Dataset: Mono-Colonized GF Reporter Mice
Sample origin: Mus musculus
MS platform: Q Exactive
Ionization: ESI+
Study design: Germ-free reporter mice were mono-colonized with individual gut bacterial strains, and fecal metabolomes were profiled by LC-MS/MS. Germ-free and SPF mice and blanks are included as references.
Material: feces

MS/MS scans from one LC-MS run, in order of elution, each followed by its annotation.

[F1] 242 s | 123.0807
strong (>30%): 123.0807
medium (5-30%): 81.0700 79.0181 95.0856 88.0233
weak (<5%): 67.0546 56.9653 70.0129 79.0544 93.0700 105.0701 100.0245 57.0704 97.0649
C8H11O+; most likely C8H10O as [M+H]+. No structure assigned. Confidence 0.95.
Peak formulas, by exact mass: m/z 57.0704 C4H9+ (C4H2O lost) | m/z 67.0546 C5H7+ (C3H4O lost) | m/z 79.0181 C5H3O+ (C3H8 lost) | m/z 79.0544 C6H7+ (C2H4O lost) | m/z 81.0700 C6H9+ (C2H2O lost) | m/z 93.0700 C7H9+ (CH2O lost) | m/z 95.0856 C7H11+ (CO lost) | m/z 97.0649 C6H9O+ (C2H2 lost) | m/z 105.0701 C8H9+ (H2O lost)

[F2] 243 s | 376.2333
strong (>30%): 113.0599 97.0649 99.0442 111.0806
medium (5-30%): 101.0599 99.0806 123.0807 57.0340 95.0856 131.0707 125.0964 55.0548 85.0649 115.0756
Ion formula C18H34NO7+; adduct and structure open. Confidence 0.98.
Peak formulas, by exact mass: m/z 55.0548 C4H7+ | m/z 57.0340 C3H5O+ | m/z 85.0649 C5H9O+ | m/z 95.0856 C7H11+ | m/z 97.0649 C6H9O+ | m/z 99.0442 C5H7O2+ | m/z 99.0806 C6H11O+ | m/z 101.0599 C5H9O2+ | m/z 111.0806 C7H11O+ | m/z 113.0599 C6H9O2+ | m/z 115.0756 C6H11O2+ | m/z 125.0964 C8H13O+ | m/z 131.0707 C6H11O3+

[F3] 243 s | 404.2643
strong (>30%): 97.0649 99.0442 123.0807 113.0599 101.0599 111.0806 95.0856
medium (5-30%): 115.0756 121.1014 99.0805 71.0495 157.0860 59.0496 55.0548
C20H38NO7+; most likely C20H34O7 as [M+NH4]+. No structure assigned. Confidence 0.96.
Peak formulas, by exact mass: m/z 55.0548 C4H7+ | m/z 59.0496 C3H7O+ | m/z 71.0495 C4H7O+ | m/z 95.0856 C7H11+ | m/z 97.0649 C6H9O+ | m/z 99.0442 C5H7O2+ | m/z 99.0805 C6H11O+ | m/z 101.0599 C5H9O2+ | m/z 111.0806 C7H11O+ | m/z 113.0599 C6H9O2+ | m/z 115.0756 C6H11O2+ | m/z 157.0860 C8H13O3+

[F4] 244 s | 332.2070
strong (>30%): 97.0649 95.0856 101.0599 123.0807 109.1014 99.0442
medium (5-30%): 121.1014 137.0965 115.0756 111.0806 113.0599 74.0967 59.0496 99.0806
Ion formula C16H30NO6+; adduct and structure open. Confidence 0.97.
Peak formulas, by exact mass: m/z 59.0496 C3H7O+ | m/z 95.0856 C7H11+ | m/z 97.0649 C6H9O+ | m/z 99.0442 C5H7O2+ | m/z 99.0806 C6H11O+ | m/z 101.0599 C5H9O2+ | m/z 109.1014 C8H13+ | m/z 111.0806 C7H11O+ | m/z 113.0599 C6H9O2+ | m/z 115.0756 C6H11O2+

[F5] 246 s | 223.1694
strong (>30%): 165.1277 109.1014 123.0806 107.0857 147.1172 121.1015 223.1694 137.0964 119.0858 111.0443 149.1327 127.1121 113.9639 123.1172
Ion formula C14H23O2+; adduct and structure open. Confidence 1.00.
Peak formulas, by exact mass: m/z 107.0857 C8H11+ (C6H12O2 lost) | m/z 109.1014 C8H13+ (C6H10O2 lost) | m/z 111.0443 C6H7O2+ (C8H16 lost) | m/z 119.0858 C9H11+ (C5H12O2 lost) | m/z 123.1172 C9H15+ (C5H8O2 lost) | m/z 127.1121 C8H15O+ (C6H8O lost) | m/z 147.1172 C11H15+ (C3H8O2 lost) | m/z 149.1327 C11H17+ (C3H6O2 lost) | m/z 165.1277 C11H17O+ (C3H6O lost) | m/z 223.1694 C14H23O2+ precursor

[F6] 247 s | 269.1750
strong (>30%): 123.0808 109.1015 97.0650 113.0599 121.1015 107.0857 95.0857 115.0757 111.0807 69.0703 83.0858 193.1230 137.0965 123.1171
Ion formula C15H25O4+; adduct and structure open. Confidence 1.00.
Peak formulas, by exact mass: m/z 69.0703 C5H9+ | m/z 83.0858 C6H11+ (C9H14O4 lost) | m/z 95.0857 C7H11+ (C8H14O4 lost) | m/z 97.0650 C6H9O+ (C9H16O3 lost) | m/z 107.0857 C8H11+ (C7H14O4 lost) | m/z 109.1015 C8H13+ (C7H12O4 lost) | m/z 111.0807 C7H11O+ (C8H14O3 lost) | m/z 113.0599 C6H9O2+ (C9H16O2 lost) | m/z 115.0757 C6H11O2+ (C9H14O2 lost) | m/z 123.1171 C9H15+ (C6H10O4 lost) | m/z 193.1230 C12H17O2+ (C3H8O2 lost)

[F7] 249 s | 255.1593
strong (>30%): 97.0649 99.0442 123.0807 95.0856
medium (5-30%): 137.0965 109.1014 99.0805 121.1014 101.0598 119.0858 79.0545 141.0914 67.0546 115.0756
C14H23O4+; most likely C14H22O4 as [M+H]+. No structure assigned. Confidence 0.92.
Peak formulas, by exact mass: m/z 67.0546 C5H7+ (C9H16O4 lost) | m/z 79.0545 C6H7+ (C8H16O4 lost) | m/z 95.0856 C7H11+ (C7H12O4 lost) | m/z 97.0649 C6H9O+ (C8H14O3 lost) | m/z 99.0442 C5H7O2+ (C9H16O2 lost) | m/z 99.0805 C6H11O+ (C8H12O3 lost) | m/z 101.0598 C5H9O2+ (C9H14O2 lost) | m/z 109.1014 C8H13+ (C6H10O4 lost) | m/z 115.0756 C6H11O2+ (C8H12O2 lost) | m/z 119.0858 C9H11+ (C5H12O4 lost) | m/z 141.0914 C8H13O2+ (C6H10O2 lost)

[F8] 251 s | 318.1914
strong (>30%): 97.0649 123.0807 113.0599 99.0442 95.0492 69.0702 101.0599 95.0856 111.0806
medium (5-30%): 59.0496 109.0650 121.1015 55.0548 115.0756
Ion formula C15H28NO6+; adduct and structure open. Confidence 0.96.
Peak formulas, by exact mass: m/z 55.0548 C4H7+ | m/z 59.0496 C3H7O+ | m/z 69.0702 C5H9+ | m/z 95.0492 C6H7O+ | m/z 95.0856 C7H11+ | m/z 97.0649 C6H9O+ | m/z 99.0442 C5H7O2+ | m/z 101.0599 C5H9O2+ | m/z 109.0650 C7H9O+ | m/z 111.0806 C7H11O+ | m/z 113.0599 C6H9O2+ | m/z 115.0756 C6H11O2+

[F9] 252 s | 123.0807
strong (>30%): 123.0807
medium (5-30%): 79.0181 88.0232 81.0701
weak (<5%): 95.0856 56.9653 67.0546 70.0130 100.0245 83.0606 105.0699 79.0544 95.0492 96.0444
C8H11O+; most likely C8H10O as [M+H]+. No structure assigned. Confidence 0.97.
Peak formulas, by exact mass: m/z 67.0546 C5H7+ (C3H4O lost) | m/z 79.0181 C5H3O+ (C3H8 lost) | m/z 79.0544 C6H7+ (C2H4O lost) | m/z 81.0701 C6H9+ (C2H2O lost) | m/z 95.0492 C6H7O+ (C2H4 lost) | m/z 95.0856 C7H11+ (CO lost) | m/z 105.0699 C8H9+ (H2O lost)

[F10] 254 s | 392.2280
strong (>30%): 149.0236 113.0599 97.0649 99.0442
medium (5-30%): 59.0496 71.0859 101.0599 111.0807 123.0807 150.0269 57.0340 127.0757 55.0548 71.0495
C18H34NO8+; most likely C18H30O8 as [M+NH4]+. No structure assigned. Confidence 0.97.
Peak formulas, by exact mass: m/z 55.0548 C4H7+ | m/z 57.0340 C3H5O+ | m/z 59.0496 C3H7O+ | m/z 71.0495 C4H7O+ | m/z 71.0859 C5H11+ | m/z 97.0649 C6H9O+ | m/z 99.0442 C5H7O2+ | m/z 101.0599 C5H9O2+ | m/z 111.0807 C7H11O+ | m/z 113.0599 C6H9O2+ | m/z 127.0757 C7H11O2+ | m/z 149.0236 C8H5O3+

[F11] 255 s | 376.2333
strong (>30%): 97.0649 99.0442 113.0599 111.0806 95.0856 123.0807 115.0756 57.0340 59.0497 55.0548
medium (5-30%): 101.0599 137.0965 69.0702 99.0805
Ion formula C18H34NO7+; adduct and structure open. Confidence 0.98.
Peak formulas, by exact mass: m/z 55.0548 C4H7+ | m/z 57.0340 C3H5O+ | m/z 59.0497 C3H7O+ | m/z 69.0702 C5H9+ | m/z 95.0856 C7H11+ | m/z 97.0649 C6H9O+ | m/z 99.0442 C5H7O2+ | m/z 99.0805 C6H11O+ | m/z 101.0599 C5H9O2+ | m/z 111.0806 C7H11O+ | m/z 113.0599 C6H9O2+ | m/z 115.0756 C6H11O2+

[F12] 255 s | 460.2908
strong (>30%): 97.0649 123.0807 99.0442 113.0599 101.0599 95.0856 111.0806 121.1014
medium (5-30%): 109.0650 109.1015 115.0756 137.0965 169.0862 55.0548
Best ion formula, uncertain: C23H42NO8+. Confidence 0.80.
Peak formulas, by exact mass: m/z 55.0548 C4H7+ | m/z 95.0856 C7H11+ | m/z 97.0649 C6H9O+ | m/z 99.0442 C5H7O2+ | m/z 101.0599 C5H9O2+ | m/z 109.0650 C7H9O+ | m/z 109.1015 C8H13+ | m/z 111.0806 C7H11O+ | m/z 113.0599 C6H9O2+ | m/z 115.0756 C6H11O2+ | m/z 169.0862 C9H13O3+

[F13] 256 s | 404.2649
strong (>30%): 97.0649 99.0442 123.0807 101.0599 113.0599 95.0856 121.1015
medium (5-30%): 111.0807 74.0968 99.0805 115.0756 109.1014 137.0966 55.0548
Ion formula C20H38NO7+; adduct and structure open. Confidence 0.97.
Peak formulas, by exact mass: m/z 55.0548 C4H7+ | m/z 95.0856 C7H11+ | m/z 97.0649 C6H9O+ | m/z 99.0442 C5H7O2+ | m/z 99.0805 C6H11O+ | m/z 101.0599 C5H9O2+ | m/z 109.1014 C8H13+ | m/z 111.0807 C7H11O+ | m/z 113.0599 C6H9O2+ | m/z 115.0756 C6H11O2+

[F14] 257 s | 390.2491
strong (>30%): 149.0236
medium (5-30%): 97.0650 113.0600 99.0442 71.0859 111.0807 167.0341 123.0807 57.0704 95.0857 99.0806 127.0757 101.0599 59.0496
Ion formula C19H36NO7+; adduct and structure open. Another ion of the same compound would help confirm this. Confidence 0.93.
Peak formulas, by exact mass: m/z 57.0704 C4H9+ | m/z 59.0496 C3H7O+ | m/z 71.0859 C5H11+ | m/z 95.0857 C7H11+ | m/z 97.0650 C6H9O+ | m/z 99.0442 C5H7O2+ | m/z 99.0806 C6H11O+ | m/z 101.0599 C5H9O2+ | m/z 111.0807 C7H11O+ | m/z 113.0600 C6H9O2+ | m/z 127.0757 C7H11O2+ | m/z 149.0236 C8H5O3+ | m/z 167.0341 C8H7O4+

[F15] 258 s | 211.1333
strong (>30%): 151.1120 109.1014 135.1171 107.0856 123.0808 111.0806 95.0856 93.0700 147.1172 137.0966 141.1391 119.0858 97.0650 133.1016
Ion formula C12H19O3+; adduct and structure open. Confidence 1.00.
Peak formulas, by exact mass: m/z 93.0700 C7H9+ (C5H10O3 lost) | m/z 95.0856 C7H11+ (C5H8O3 lost) | m/z 97.0650 C6H9O+ (C6H10O2 lost) | m/z 107.0856 C8H11+ (C4H8O3 lost) | m/z 109.1014 C8H13+ (C4H6O3 lost) | m/z 111.0806 C7H11O+ (C5H8O2 lost) | m/z 119.0858 C9H11+ (C3H8O3 lost) | m/z 133.1016 C10H13+ (C2H6O3 lost) | m/z 135.1171 C10H15+ (C2H4O3 lost) | m/z 147.1172 C11H15+ (CH2O2 + H2O lost) | m/z 151.1120 C10H15O+ (C2H4O2 lost)

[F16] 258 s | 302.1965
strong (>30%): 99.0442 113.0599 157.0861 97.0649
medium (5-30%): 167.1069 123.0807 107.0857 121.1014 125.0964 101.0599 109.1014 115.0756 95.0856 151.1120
Ion formula C15H28NO5+; adduct and structure open. Confidence 0.97.
Peak formulas, by exact mass: m/z 95.0856 C7H11+ | m/z 97.0649 C6H9O+ | m/z 99.0442 C5H7O2+ | m/z 101.0599 C5H9O2+ | m/z 107.0857 C8H11+ (C7H17NO5 lost) | m/z 109.1014 C8H13+ (C7H15NO5 lost) | m/z 113.0599 C6H9O2+ (C9H19NO3 lost) | m/z 115.0756 C6H11O2+ (C9H17NO3 lost) | m/z 125.0964 C8H13O+ (C7H15NO4 lost) | m/z 151.1120 C10H15O+ (C5H13NO4 lost) | m/z 157.0861 C8H13O3+ (C7H15NO2 lost) | m/z 167.1069 C10H15O2+ (C5H13NO3 lost)

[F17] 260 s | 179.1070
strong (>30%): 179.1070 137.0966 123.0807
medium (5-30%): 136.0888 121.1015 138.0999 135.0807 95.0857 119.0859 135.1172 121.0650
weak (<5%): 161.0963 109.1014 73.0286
Ion formula C11H15O2+; adduct and structure open. Confidence 1.00.
Peak formulas, by exact mass: m/z 73.0286 C3H5O2+ (C8H10 lost) | m/z 95.0857 C7H11+ (C4H4O2 lost) | m/z 109.1014 C8H13+ (C3H2O2 lost) | m/z 119.0859 C9H11+ (C2H4O2 lost) | m/z 121.0650 C8H9O+ (C3H6O lost) | m/z 135.0807 C9H11O+ (C2H4O lost) | m/z 135.1172 C10H15+ (CO2 lost) | m/z 136.0888 C9H12O+• | m/z 161.0963 C11H13O+ (H2O lost) | m/z 179.1070 C11H15O2+ precursor

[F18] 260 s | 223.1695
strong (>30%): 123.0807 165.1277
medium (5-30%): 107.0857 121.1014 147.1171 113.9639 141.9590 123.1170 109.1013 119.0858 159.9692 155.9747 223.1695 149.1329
Ion formula C14H23O2+; adduct and structure open. Confidence 1.00.
Peak formulas, by exact mass: m/z 107.0857 C8H11+ (C6H12O2 lost) | m/z 109.1013 C8H13+ (C6H10O2 lost) | m/z 119.0858 C9H11+ (C5H12O2 lost) | m/z 123.1170 C9H15+ (C5H8O2 lost) | m/z 147.1171 C11H15+ (C3H8O2 lost) | m/z 149.1329 C11H17+ (C3H6O2 lost) | m/z 165.1277 C11H17O+ (C3H6O lost) | m/z 223.1695 C14H23O2+ precursor

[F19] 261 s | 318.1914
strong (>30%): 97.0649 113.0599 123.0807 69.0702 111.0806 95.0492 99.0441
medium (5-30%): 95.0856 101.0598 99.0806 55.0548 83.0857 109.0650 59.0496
Ion formula C15H28NO6+; adduct and structure open. Confidence 0.96.
Peak formulas, by exact mass: m/z 55.0548 C4H7+ | m/z 59.0496 C3H7O+ | m/z 69.0702 C5H9+ | m/z 83.0857 C6H11+ | m/z 95.0492 C6H7O+ | m/z 95.0856 C7H11+ | m/z 97.0649 C6H9O+ | m/z 99.0441 C5H7O2+ | m/z 99.0806 C6H11O+ | m/z 101.0598 C5H9O2+ | m/z 109.0650 C7H9O+ | m/z 111.0806 C7H11O+ | m/z 113.0599 C6H9O2+

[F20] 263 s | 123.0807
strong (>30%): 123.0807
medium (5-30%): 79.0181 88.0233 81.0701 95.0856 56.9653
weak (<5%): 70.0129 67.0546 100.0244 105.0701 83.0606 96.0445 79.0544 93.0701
C8H11O+; most likely C8H10O as [M+H]+. No structure assigned. Confidence 0.98.
Peak formulas, by exact mass: m/z 67.0546 C5H7+ (C3H4O lost) | m/z 79.0181 C5H3O+ (C3H8 lost) | m/z 79.0544 C6H7+ (C2H4O lost) | m/z 81.0701 C6H9+ (C2H2O lost) | m/z 93.0701 C7H9+ (CH2O lost) | m/z 95.0856 C7H11+ (CO lost) | m/z 105.0701 C8H9+ (H2O lost)

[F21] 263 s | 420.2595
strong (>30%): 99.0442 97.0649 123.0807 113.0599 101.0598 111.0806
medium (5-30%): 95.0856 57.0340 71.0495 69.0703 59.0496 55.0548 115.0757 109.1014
C20H38NO8+; most likely C20H34O8 as [M+NH4]+. No structure assigned. Confidence 0.93.
Peak formulas, by exact mass: m/z 55.0548 C4H7+ | m/z 57.0340 C3H5O+ | m/z 59.0496 C3H7O+ | m/z 69.0703 C5H9+ | m/z 71.0495 C4H7O+ | m/z 95.0856 C7H11+ | m/z 97.0649 C6H9O+ | m/z 99.0442 C5H7O2+ | m/z 101.0598 C5H9O2+ | m/z 109.1014 C8H13+ | m/z 111.0806 C7H11O+ | m/z 113.0599 C6H9O2+ | m/z 115.0757 C6H11O2+

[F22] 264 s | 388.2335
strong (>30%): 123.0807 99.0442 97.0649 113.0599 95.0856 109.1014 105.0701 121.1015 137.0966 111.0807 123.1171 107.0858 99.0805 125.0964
Best ion formula, uncertain: C19H34NO7+. Confidence 0.80.
Peak formulas, by exact mass: m/z 95.0856 C7H11+ | m/z 97.0649 C6H9O+ | m/z 99.0442 C5H7O2+ | m/z 99.0805 C6H11O+ | m/z 105.0701 C8H9+ | m/z 107.0858 C8H11+ | m/z 109.1014 C8H13+ | m/z 111.0807 C7H11O+ | m/z 113.0599 C6H9O2+ | m/z 123.1171 C9H15+ | m/z 125.0964 C8H13O+

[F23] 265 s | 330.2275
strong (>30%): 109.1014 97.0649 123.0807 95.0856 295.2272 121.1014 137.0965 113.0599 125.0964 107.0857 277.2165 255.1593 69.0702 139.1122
C17H32NO5+; most likely C17H28O5 as [M+NH4]+. No structure assigned. Confidence 0.96.
Peak formulas, by exact mass: m/z 69.0702 C5H9+ | m/z 95.0856 C7H11+ | m/z 97.0649 C6H9O+ | m/z 107.0857 C8H11+ | m/z 109.1014 C8H13+ | m/z 113.0599 C6H9O2+ | m/z 125.0964 C8H13O+ | m/z 139.1122 C9H15O+ (C8H17NO4 lost) | m/z 255.1593 C14H23O4+ (C3H9NO lost)

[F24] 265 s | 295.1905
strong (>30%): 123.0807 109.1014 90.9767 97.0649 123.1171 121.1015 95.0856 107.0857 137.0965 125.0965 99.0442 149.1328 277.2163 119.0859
Ion formula C17H27O4+; adduct and structure open. Confidence 0.99.
Peak formulas, by exact mass: m/z 95.0856 C7H11+ | m/z 97.0649 C6H9O+ (C11H18O3 lost) | m/z 99.0442 C5H7O2+ (C12H20O2 lost) | m/z 107.0857 C8H11+ (C9H16O4 lost) | m/z 109.1014 C8H13+ (C9H14O4 lost) | m/z 119.0859 C9H11+ (C8H16O4 lost) | m/z 123.1171 C9H15+ (C8H12O4 lost) | m/z 125.0965 C8H13O+ (C9H14O3 lost) | m/z 149.1328 C11H17+ (C6H10O4 lost)

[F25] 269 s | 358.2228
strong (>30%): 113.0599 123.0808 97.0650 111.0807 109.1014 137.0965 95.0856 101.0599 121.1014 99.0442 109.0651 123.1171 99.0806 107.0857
Best ion formula, uncertain: C18H32NO6+. Confidence 0.89.
Peak formulas, by exact mass: m/z 95.0856 C7H11+ | m/z 97.0650 C6H9O+ | m/z 99.0442 C5H7O2+ | m/z 99.0806 C6H11O+ | m/z 101.0599 C5H9O2+ | m/z 107.0857 C8H11+ | m/z 109.0651 C7H9O+ | m/z 109.1014 C8H13+ | m/z 111.0807 C7H11O+ | m/z 113.0599 C6H9O2+ | m/z 123.1171 C9H15+

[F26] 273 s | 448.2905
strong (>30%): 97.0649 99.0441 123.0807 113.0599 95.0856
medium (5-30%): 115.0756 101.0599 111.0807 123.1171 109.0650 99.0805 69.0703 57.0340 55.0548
C22H42NO8+; most likely C22H38O8 as [M+NH4]+. No structure assigned. Confidence 0.95.
Peak formulas, by exact mass: m/z 55.0548 C4H7+ | m/z 57.0340 C3H5O+ | m/z 69.0703 C5H9+ | m/z 95.0856 C7H11+ | m/z 97.0649 C6H9O+ | m/z 99.0441 C5H7O2+ | m/z 99.0805 C6H11O+ | m/z 101.0599 C5H9O2+ | m/z 109.0650 C7H9O+ | m/z 111.0807 C7H11O+ | m/z 113.0599 C6H9O2+ | m/z 115.0756 C6H11O2+ | m/z 123.1171 C9H15+

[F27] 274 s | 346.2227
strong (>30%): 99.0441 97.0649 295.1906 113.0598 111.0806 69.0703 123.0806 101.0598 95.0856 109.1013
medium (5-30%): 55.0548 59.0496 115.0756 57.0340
Ion formula C17H32NO6+; adduct and structure open. Confidence 0.99.
Peak formulas, by exact mass: m/z 55.0548 C4H7+ | m/z 57.0340 C3H5O+ | m/z 59.0496 C3H7O+ | m/z 69.0703 C5H9+ | m/z 95.0856 C7H11+ | m/z 97.0649 C6H9O+ | m/z 99.0441 C5H7O2+ | m/z 101.0598 C5H9O2+ | m/z 109.1013 C8H13+ | m/z 111.0806 C7H11O+ | m/z 113.0598 C6H9O2+ | m/z 115.0756 C6H11O2+

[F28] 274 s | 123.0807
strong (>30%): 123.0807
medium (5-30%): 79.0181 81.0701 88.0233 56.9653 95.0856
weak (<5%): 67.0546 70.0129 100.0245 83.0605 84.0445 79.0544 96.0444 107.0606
C8H11O+; most likely C8H10O as [M+H]+. No structure assigned. Confidence 0.98.
Peak formulas, by exact mass: m/z 67.0546 C5H7+ (C3H4O lost) | m/z 79.0181 C5H3O+ (C3H8 lost) | m/z 79.0544 C6H7+ (C2H4O lost) | m/z 81.0701 C6H9+ (C2H2O lost) | m/z 95.0856 C7H11+ (CO lost)

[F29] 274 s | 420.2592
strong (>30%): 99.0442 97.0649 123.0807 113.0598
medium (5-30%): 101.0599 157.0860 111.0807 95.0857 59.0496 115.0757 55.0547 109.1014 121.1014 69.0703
C20H38NO8+; most likely C20H34O8 as [M+NH4]+. No structure assigned. Confidence 0.92.
Peak formulas, by exact mass: m/z 55.0547 C4H7+ | m/z 59.0496 C3H7O+ | m/z 69.0703 C5H9+ | m/z 95.0857 C7H11+ | m/z 97.0649 C6H9O+ | m/z 99.0442 C5H7O2+ | m/z 101.0599 C5H9O2+ | m/z 109.1014 C8H13+ | m/z 111.0807 C7H11O+ | m/z 113.0598 C6H9O2+ | m/z 115.0757 C6H11O2+ | m/z 157.0860 C8H13O3+

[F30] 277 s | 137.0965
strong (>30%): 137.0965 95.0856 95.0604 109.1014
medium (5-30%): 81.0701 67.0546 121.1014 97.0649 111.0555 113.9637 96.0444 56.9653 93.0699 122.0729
Ion formula C9H13O+; adduct and structure open. Confidence 1.00.
Peak formulas, by exact mass: m/z 67.0546 C5H7+ (C4H6O lost) | m/z 81.0701 C6H9+ (C3H4O lost) | m/z 93.0699 C7H9+ (C2H4O lost) | m/z 95.0856 C7H11+ (C2H2O lost) | m/z 97.0649 C6H9O+ (C3H4 lost) | m/z 109.1014 C8H13+ (CO lost) | m/z 122.0729 C8H10O+•

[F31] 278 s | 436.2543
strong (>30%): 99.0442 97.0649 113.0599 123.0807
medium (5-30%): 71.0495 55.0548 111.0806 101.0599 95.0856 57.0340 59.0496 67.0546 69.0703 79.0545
C20H38NO9+; most likely C20H34O9 as [M+NH4]+. No structure assigned. Confidence 0.94.
Peak formulas, by exact mass: m/z 55.0548 C4H7+ | m/z 57.0340 C3H5O+ | m/z 59.0496 C3H7O+ | m/z 67.0546 C5H7+ | m/z 69.0703 C5H9+ | m/z 71.0495 C4H7O+ | m/z 79.0545 C6H7+ | m/z 95.0856 C7H11+ | m/z 97.0649 C6H9O+ | m/z 99.0442 C5H7O2+ | m/z 101.0599 C5H9O2+ | m/z 111.0806 C7H11O+ | m/z 113.0599 C6H9O2+

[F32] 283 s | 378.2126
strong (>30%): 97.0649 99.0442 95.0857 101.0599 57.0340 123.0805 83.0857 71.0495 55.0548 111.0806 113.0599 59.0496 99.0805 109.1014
Best ion formula, uncertain: C17H32NO8+. Confidence 0.77.
Peak formulas, by exact mass: m/z 55.0548 C4H7+ | m/z 57.0340 C3H5O+ | m/z 59.0496 C3H7O+ | m/z 71.0495 C4H7O+ | m/z 83.0857 C6H11+ | m/z 95.0857 C7H11+ | m/z 97.0649 C6H9O+ | m/z 99.0442 C5H7O2+ | m/z 99.0805 C6H11O+ | m/z 101.0599 C5H9O2+ | m/z 109.1014 C8H13+ | m/z 111.0806 C7H11O+ | m/z 113.0599 C6H9O2+

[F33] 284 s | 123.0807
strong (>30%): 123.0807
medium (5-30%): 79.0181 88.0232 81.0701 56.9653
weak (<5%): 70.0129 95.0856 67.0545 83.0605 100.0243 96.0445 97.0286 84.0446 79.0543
C8H11O+; most likely C8H10O as [M+H]+. No structure assigned. Confidence 0.99.
Peak formulas, by exact mass: m/z 67.0545 C5H7+ (C3H4O lost) | m/z 79.0181 C5H3O+ (C3H8 lost) | m/z 79.0543 C6H7+ (C2H4O lost) | m/z 81.0701 C6H9+ (C2H2O lost) | m/z 95.0856 C7H11+ (CO lost)
